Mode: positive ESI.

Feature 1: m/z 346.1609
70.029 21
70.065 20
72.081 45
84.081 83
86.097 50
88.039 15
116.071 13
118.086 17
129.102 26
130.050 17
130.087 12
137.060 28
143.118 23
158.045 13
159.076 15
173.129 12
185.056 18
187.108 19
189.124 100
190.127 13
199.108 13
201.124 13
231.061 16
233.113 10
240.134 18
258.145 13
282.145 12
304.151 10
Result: Ion C14H24N3O7+, likely [M+H]+ of C14H23N3O7; structure open. It comes off at 31 s.
Ranked candidates for C14H23N3O7 [M+H]+: 0.15 CC(=O)NCCCCC(NC(=O)C(CC(=O)O)NC(C)=O)C(=O)O (in silico); 0.85 something else
Assigned peaks: 304.151 C12H22N3O6+; 282.145 C13H20N3O4+; 258.145 C11H20N3O4+; 240.134 C11H18N3O3+; 233.113 C9H17N2O5+; 231.061 C8H11N2O6+; 201.124 C9H17N2O3+; 199.108 C9H15N2O3+; 189.124 C8H17N2O3+; 187.108 C8H15N2O3+; 185.056 C7H9N2O4+; 173.129 C8H17N2O2+; 159.076 C6H11N2O3+; 158.045 C6H8NO4+; 143.118 C7H15N2O+; 137.060 C8H9O2+; 130.087 C6H12NO2+; 130.050 C5H8NO3+; 129.102 C6H13N2O+; 118.086 C5H12NO2+; 116.071 C5H10NO2+; 88.039 C3H6NO2+; 86.097 C5H12N+; 84.081 C5H10N+; 72.081 C4H10N+; 70.065 C4H8N+; 70.029 C3H4NO+

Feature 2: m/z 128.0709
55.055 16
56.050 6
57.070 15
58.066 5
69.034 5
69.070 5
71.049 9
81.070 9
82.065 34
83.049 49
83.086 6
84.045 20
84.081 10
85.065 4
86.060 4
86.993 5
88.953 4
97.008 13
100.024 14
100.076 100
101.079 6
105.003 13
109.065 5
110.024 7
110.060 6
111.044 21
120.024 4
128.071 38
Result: The ion is C6H10NO2+. It comes off at 29 s.
Assigned peaks: 128.071 C6H10NO2+ (precursor); 111.044 C6H7O2+; 110.060 C6H8NO+; 100.076 C5H10NO+; 86.060 C4H8NO+; 85.065 C5H9O+; 84.081 C5H10N+; 84.045 C4H6NO+; 83.049 C5H7O+; 82.065 C5H8N+; 71.049 C4H7O+; 69.070 C5H9+; 69.034 C4H5O+; 58.066 C3H8N+; 57.070 C4H9+; 56.050 C3H6N+; 55.055 C4H7+

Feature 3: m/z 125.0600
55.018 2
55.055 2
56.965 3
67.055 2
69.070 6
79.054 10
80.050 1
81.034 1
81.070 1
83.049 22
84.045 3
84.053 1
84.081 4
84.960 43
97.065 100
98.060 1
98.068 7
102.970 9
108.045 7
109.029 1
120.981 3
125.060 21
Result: The ion is C7H9O2+. It comes off at 32 s.
Assigned peaks: 125.060 C7H9O2+ (precursor); 97.065 C6H9O+; 83.049 C5H7O+; 79.054 C6H7+; 69.070 C5H9+

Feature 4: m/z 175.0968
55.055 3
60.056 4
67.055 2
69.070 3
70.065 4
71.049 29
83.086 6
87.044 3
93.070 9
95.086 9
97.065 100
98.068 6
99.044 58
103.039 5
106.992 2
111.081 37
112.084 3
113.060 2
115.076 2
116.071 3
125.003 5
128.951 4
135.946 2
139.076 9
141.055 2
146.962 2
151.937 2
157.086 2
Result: The ion is C8H15O4+. It comes off at 35 s.
Assigned peaks: 139.076 C8H11O2+; 111.081 C7H11O+; 103.039 C4H7O3+; 99.044 C5H7O2+; 97.065 C6H9O+; 95.086 C7H11+; 93.070 C7H9+; 83.086 C6H11+; 71.049 C4H7O+

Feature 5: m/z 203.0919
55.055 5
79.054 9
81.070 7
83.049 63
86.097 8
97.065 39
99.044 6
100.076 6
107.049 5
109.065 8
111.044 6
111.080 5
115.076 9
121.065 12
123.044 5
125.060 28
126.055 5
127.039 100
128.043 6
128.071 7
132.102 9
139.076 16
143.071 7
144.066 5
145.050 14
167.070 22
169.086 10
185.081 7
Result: Tentative composition C9H15O5+. It comes off at 39 s.
Assigned peaks: 185.081 C9H13O4+; 167.070 C9H11O3+; 145.050 C6H9O4+; 143.071 C7H11O3+; 139.076 C8H11O2+; 127.039 C6H7O3+; 125.060 C7H9O2+; 123.044 C7H7O2+; 121.065 C8H9O+; 115.076 C6H11O2+; 111.080 C7H11O+; 111.044 C6H7O2+; 109.065 C7H9O+; 107.049 C7H7O+; 99.044 C5H7O2+; 97.065 C6H9O+; 83.049 C5H7O+; 81.070 C6H9+; 79.054 C6H7+; 55.055 C4H7+

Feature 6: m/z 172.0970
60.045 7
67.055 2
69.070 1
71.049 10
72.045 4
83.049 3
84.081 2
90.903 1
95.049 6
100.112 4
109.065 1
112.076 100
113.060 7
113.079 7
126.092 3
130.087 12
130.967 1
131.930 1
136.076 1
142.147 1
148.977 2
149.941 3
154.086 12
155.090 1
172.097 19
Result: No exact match. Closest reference: pantothenic acid, CC(C)(CO)C(O)C(=O)NCCC(=O)O ([M+H-2H2O]+ 184.0968), shifted by -12.0000 (-C). That gives C8H14NO3+. The scaffold is a hypothesis. It comes off at 30 s.
Assigned peaks: 172.097 C8H14NO3+ (precursor); 154.086 C8H12NO2+; 130.087 C6H12NO2+; 113.060 C6H9O2+; 112.076 C6H10NO+; 95.049 C6H7O+; 84.081 C5H10N+; 83.049 C5H7O+; 69.070 C5H9+; 67.055 C5H7+

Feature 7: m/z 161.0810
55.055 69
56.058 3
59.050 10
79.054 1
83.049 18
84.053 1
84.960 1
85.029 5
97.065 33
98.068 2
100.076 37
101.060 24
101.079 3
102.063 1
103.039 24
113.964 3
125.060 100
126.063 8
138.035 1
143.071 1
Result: Ion C7H13O4+, likely [M+H]+ of C7H12O4; structure open. It comes off at 33 s.
Assigned peaks: 125.060 C7H9O2+; 103.039 C4H7O3+; 101.060 C5H9O2+; 97.065 C6H9O+; 85.029 C4H5O2+; 83.049 C5H7O+; 59.050 C3H7O+; 55.055 C4H7+

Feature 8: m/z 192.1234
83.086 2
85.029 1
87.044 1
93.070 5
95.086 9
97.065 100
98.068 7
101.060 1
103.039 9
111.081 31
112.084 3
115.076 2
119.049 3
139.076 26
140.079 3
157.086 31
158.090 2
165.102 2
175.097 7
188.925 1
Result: Ion C8H18NO4+, likely [M+NH4]+ of C8H14O4; structure open. It comes off at 35 s.
Assigned peaks: 175.097 C8H15O4+; 157.086 C8H13O3+; 139.076 C8H11O2+; 111.081 C7H11O+; 103.039 C4H7O3+; 97.065 C6H9O+; 95.086 C7H11+; 93.070 C7H9+

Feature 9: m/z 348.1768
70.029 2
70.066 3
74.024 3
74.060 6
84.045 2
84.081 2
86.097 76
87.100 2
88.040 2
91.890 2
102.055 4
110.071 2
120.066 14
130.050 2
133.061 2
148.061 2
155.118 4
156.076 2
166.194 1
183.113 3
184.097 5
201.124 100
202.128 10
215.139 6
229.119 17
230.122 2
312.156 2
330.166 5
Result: Ion C14H26N3O7+, likely [M+H]+ of C14H25N3O7; structure open. It comes off at 43 s.
Ranked candidates for C14H25N3O7 [M+H]+: 0.20 Asp-Leu-Thr, CC(C)CC(NC(=O)C(N)CC(=O)O)C(=O)NC(C(=O)O)C(C)O; 0.13 Asp-Ile-Thr, CCC(C)C(NC(=O)C(N)CC(=O)O)C(=O)NC(C(=O)O)C(C)O; 0.67 something else
Assigned peaks: 330.166 C14H24N3O6+; 229.119 C10H17N2O4+; 215.139 C10H19N2O3+; 201.124 C9H17N2O3+; 184.097 C9H14NO3+; 155.118 C8H15N2O+; 120.066 C4H10NO3+; 86.097 C5H12N+; 74.060 C3H8NO+

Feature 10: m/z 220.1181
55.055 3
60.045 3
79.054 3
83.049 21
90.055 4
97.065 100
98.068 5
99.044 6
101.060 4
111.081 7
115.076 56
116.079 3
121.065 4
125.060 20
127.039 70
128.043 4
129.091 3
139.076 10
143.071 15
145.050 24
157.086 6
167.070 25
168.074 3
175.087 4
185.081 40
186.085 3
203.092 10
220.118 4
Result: Ion C9H18NO5+, likely [M+NH4]+ of C9H14O5; structure open. It comes off at 37 s.
Assigned peaks: 220.118 C9H18NO5+ (precursor); 203.092 C9H15O5+; 185.081 C9H13O4+; 167.070 C9H11O3+; 157.086 C8H13O3+; 145.050 C6H9O4+; 143.071 C7H11O3+; 139.076 C8H11O2+; 127.039 C6H7O3+; 125.060 C7H9O2+; 121.065 C8H9O+; 115.076 C6H11O2+; 111.081 C7H11O+; 101.060 C5H9O2+; 99.044 C5H7O2+; 97.065 C6H9O+; 83.049 C5H7O+

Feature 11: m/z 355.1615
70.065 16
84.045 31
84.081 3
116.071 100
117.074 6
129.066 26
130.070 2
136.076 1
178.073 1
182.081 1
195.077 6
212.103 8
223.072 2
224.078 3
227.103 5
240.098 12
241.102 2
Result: Ion C15H23N4O6+, likely [M+H]+ of C15H22N4O6; structure open. Class: Polypeptides. It comes off at 33 s.
Ranked candidates for C15H22N4O6 [M+H]+: 0.22 NC(=O)CCC(NC(=O)C1CCC(=O)N1)C(=O)N1CCCC1C(=O)O (in silico); 0.78 something else
Assigned peaks: 240.098 C10H14N3O4+; 227.103 C10H15N2O4+; 212.103 C9H14N3O3+; 195.077 C9H11N2O3+; 129.066 C5H9N2O2+; 116.071 C5H10NO2+; 84.045 C4H6NO+; 70.065 C4H8N+

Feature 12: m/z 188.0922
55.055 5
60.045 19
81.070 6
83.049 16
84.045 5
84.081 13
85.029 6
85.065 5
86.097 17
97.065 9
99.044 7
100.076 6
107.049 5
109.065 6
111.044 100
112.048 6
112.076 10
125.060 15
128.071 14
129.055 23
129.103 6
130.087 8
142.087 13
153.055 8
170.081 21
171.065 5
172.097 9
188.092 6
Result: The ion is C8H14NO4+. It comes off at 29 s.
Assigned peaks: 188.092 C8H14NO4+ (precursor); 171.065 C8H11O4+; 170.081 C8H12NO3+; 153.055 C8H9O3+; 142.087 C7H12NO2+; 130.087 C6H12NO2+; 129.055 C6H9O3+; 128.071 C6H10NO2+; 125.060 C7H9O2+; 112.076 C6H10NO+; 111.044 C6H7O2+; 109.065 C7H9O+; 107.049 C7H7O+; 100.076 C5H10NO+; 99.044 C5H7O2+; 97.065 C6H9O+; 86.097 C5H12N+; 85.065 C5H9O+; 85.029 C4H5O2+; 84.081 C5H10N+; 84.045 C4H6NO+; 83.049 C5H7O+; 81.070 C6H9+; 60.045 C2H6NO+; 55.055 C4H7+

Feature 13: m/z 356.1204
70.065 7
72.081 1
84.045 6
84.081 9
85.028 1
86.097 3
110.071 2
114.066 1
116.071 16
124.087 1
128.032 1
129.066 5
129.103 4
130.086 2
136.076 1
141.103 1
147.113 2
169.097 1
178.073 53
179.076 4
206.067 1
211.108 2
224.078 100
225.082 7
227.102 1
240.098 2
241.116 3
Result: Ion C13H18N5O7+, likely [M+H]+ of C13H17N5O7; structure open. Class: Purine nucleosides. It comes off at 29 s.
Ranked candidates for C13H17N5O7 [M+H]+: 0.39 CC(Nc1nc(O)c2ncn(C3OC(CO)C(O)C3O)c2n1)C(=O)O; 0.04 CC(C(=O)O)C12N=CN(C3OC(CO)C(O)C3O)C1=NC(=N)NC2=O; 0.57 something else
Assigned peaks: 224.078 C8H10N5O3+; 178.073 C7H8N5O+; 129.066 C5H9N2O2+; 116.071 C5H10NO2+; 84.081 C5H10N+; 84.045 C4H6NO+; 70.065 C4H8N+

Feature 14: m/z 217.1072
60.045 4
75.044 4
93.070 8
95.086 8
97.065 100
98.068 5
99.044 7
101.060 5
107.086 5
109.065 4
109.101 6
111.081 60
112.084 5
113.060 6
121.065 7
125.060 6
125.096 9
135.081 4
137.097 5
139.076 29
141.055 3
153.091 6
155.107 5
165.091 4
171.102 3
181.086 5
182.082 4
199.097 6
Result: The ion is C10H17O5+. It comes off at 35 s.
Assigned peaks: 199.097 C10H15O4+; 181.086 C10H13O3+; 155.107 C9H15O2+; 153.091 C9H13O2+; 139.076 C8H11O2+; 125.096 C8H13O+; 125.060 C7H9O2+; 121.065 C8H9O+; 113.060 C6H9O2+; 111.081 C7H11O+; 109.101 C8H13+; 107.086 C8H11+; 101.060 C5H9O2+; 99.044 C5H7O2+; 97.065 C6H9O+; 95.086 C7H11+; 93.070 C7H9+

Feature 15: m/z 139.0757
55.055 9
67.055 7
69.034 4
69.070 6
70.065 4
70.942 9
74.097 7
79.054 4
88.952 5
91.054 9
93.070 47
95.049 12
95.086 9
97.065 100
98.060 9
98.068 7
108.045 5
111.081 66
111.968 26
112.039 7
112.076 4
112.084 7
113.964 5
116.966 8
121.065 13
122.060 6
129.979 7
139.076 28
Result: The ion is C8H11O2+. It comes off at 34 s.
Assigned peaks: 139.076 C8H11O2+ (precursor); 121.065 C8H9O+; 111.081 C7H11O+; 97.065 C6H9O+; 95.086 C7H11+; 95.049 C6H7O+; 93.070 C7H9+; 91.054 C7H7+; 69.070 C5H9+; 69.034 C4H5O+; 67.055 C5H7+; 55.055 C4H7+

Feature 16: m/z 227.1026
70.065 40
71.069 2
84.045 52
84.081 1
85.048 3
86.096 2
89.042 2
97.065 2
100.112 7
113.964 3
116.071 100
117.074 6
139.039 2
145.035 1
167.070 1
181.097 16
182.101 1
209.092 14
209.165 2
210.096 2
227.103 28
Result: Level 2: PyroGlu-Pro | C10H14N2O4 | [M+H]+ | C1(C(=O)N2CCCC2C(=O)O)CCC(=O)N1. Compound class: Organic acids and derivatives > Carboxylic acids and derivatives. It comes off at 34 s.
Assigned peaks: 227.103 C10H15N2O4+ (precursor); 209.092 C10H13N2O3+; 181.097 C9H13N2O2+; 167.070 C9H11O3+; 139.039 C7H7O3+; 116.071 C5H10NO2+; 86.096 C5H12N+; 84.081 C5H10N+; 84.045 C4H6NO+ (piece *C1CCC(=O)N1); 70.065 C4H8N+ pyrrolinium (proline/pyrrolidine immonium)

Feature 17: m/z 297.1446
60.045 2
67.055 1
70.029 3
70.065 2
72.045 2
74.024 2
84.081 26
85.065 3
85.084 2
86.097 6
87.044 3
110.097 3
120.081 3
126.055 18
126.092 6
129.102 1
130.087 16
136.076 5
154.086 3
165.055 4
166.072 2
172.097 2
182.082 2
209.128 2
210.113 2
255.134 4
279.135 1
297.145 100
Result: Ion C14H21N2O5+, likely [M+H]+ of C14H20N2O5; structure open. Class: Carboxylic acids and derivatives. It comes off at 36 s.
Ranked candidates: 0.07 CC(=O)NC(CCCCn1cc(O)c(=O)cc1C)C(=O)O as [M+H]+ (in silico); 0.04 CC(=O)NC(CCCC[n+]1cc(O)cc(CO)c1)C(=O)O as [M]+; 0.04 CC(=O)NC(CCCCn1ccc(=O)c(O)c1C)C(=O)O as [M+H]+ (in silico); 0.85 something else
Assigned peaks: 297.145 C14H21N2O5+ (precursor); 279.135 C14H19N2O4+; 255.134 C12H19N2O4+; 210.113 C11H16NO3+; 209.128 C11H17N2O2+; 182.082 C9H12NO3+; 172.097 C8H14NO3+; 165.055 C9H9O3+; 154.086 C8H12NO2+; 136.076 C8H10NO+; 130.087 C6H12NO2+; 129.102 C6H13N2O+; 126.092 C7H12NO+; 126.055 C6H8NO2+; 120.081 C8H10N+; 110.097 C7H12N+; 87.044 C4H7O2+; 86.097 C5H12N+; 85.065 C5H9O+; 84.081 C5H10N+; 74.024 C2H4NO2+; 72.045 C3H6NO+; 70.065 C4H8N+; 70.029 C3H4NO+; 67.055 C5H7+; 60.045 C2H6NO+

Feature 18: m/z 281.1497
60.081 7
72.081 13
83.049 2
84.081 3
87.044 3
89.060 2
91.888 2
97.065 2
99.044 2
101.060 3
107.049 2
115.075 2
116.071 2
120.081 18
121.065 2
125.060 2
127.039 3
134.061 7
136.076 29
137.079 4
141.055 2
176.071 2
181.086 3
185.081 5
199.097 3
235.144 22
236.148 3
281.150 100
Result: The ion is C14H21N2O4+. Class: Carboxylic acids and derivatives. It comes off at 38 s.
Ranked candidates for C14H21N2O4 [M]+: 0.30 C[N+](C)(C)CC(=O)NC(Cc1ccc(O)cc1)C(=O)O; 0.70 something else
Assigned peaks: 281.150 C14H21N2O4+ (precursor); 235.144 C13H19N2O2+; 199.097 C10H15O4+; 185.081 C9H13O4+; 181.086 C10H13O3+; 176.071 C10H10NO2+; 141.055 C7H9O3+; 136.076 C8H10NO+; 134.061 C8H8NO+; 127.039 C6H7O3+; 125.060 C7H9O2+; 121.065 C8H9O+; 120.081 C8H10N+; 116.071 C5H10NO2+; 115.075 C6H11O2+; 107.049 C7H7O+; 101.060 C5H9O2+; 99.044 C5H7O2+; 97.065 C6H9O+; 87.044 C4H7O2+; 84.081 C5H10N+; 83.049 C5H7O+; 72.081 C4H10N+; 60.081 C3H10N+

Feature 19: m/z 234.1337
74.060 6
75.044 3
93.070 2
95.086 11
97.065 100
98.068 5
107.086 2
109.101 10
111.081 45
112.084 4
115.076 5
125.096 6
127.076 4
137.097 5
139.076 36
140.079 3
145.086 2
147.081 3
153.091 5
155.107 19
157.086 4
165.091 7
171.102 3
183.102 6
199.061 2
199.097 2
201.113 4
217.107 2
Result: The ion is C10H20NO5+. It comes off at 32 s.
Assigned peaks: 157.086 C8H13O3+; 155.107 C9H15O2+; 153.091 C9H13O2+; 139.076 C8H11O2+; 125.096 C8H13O+; 115.076 C6H11O2+; 111.081 C7H11O+; 109.101 C8H13+; 97.065 C6H9O+; 95.086 C7H11+

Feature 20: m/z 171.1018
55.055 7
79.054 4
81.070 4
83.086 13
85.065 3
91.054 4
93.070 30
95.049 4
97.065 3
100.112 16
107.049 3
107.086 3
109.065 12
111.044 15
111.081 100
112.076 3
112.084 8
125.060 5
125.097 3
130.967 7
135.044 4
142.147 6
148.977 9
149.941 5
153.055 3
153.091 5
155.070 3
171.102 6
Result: Ion C9H15O3+, likely [M+H]+ of C9H14O3; structure open. It comes off at 40 s.
Assigned peaks: 171.102 C9H15O3+ (precursor); 153.091 C9H13O2+; 125.060 C7H9O2+; 111.081 C7H11O+; 111.044 C6H7O2+; 109.065 C7H9O+; 93.070 C7H9+; 83.086 C6H11+; 55.055 C4H7+

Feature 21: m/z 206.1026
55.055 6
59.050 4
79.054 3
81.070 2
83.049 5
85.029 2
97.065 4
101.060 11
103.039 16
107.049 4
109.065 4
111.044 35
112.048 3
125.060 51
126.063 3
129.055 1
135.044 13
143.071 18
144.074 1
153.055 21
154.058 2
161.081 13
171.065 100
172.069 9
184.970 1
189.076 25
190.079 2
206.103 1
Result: Ion C8H16NO5+, likely [M+NH4]+ of C8H12O5; structure open. It comes off at 36 s.
Assigned peaks: 206.103 C8H16NO5+ (precursor); 189.076 C8H13O5+; 171.065 C8H11O4+; 161.081 C7H13O4+; 153.055 C8H9O3+; 143.071 C7H11O3+; 135.044 C8H7O2+; 125.060 C7H9O2+; 111.044 C6H7O2+; 109.065 C7H9O+; 103.039 C4H7O3+; 101.060 C5H9O2+; 83.049 C5H7O+; 55.055 C4H7+

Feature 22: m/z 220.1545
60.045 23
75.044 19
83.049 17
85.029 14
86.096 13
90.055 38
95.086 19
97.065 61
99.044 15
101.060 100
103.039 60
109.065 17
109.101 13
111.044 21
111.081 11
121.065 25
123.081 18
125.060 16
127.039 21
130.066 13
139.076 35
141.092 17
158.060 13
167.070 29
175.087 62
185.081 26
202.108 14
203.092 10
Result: The ion is C10H22NO4+. It comes off at 35 s.
Assigned peaks: 141.092 C8H13O2+; 139.076 C8H11O2+; 125.060 C7H9O2+; 121.065 C8H9O+; 111.081 C7H11O+; 111.044 C6H7O2+; 109.101 C8H13+; 109.065 C7H9O+; 103.039 C4H7O3+; 101.060 C5H9O2+; 99.044 C5H7O2+; 97.065 C6H9O+; 95.086 C7H11+; 85.029 C4H5O2+; 83.049 C5H7O+; 75.044 C3H7O2+

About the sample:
Organism: Mus musculus
Acquired on: Q Exactive
Study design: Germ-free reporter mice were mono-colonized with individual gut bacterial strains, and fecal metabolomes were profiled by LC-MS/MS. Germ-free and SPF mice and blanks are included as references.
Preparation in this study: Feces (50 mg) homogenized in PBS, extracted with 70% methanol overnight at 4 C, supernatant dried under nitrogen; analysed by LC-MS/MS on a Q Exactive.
Material: feces
Treatment: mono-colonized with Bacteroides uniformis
Title: Mono-Colonized GF Reporter Mice
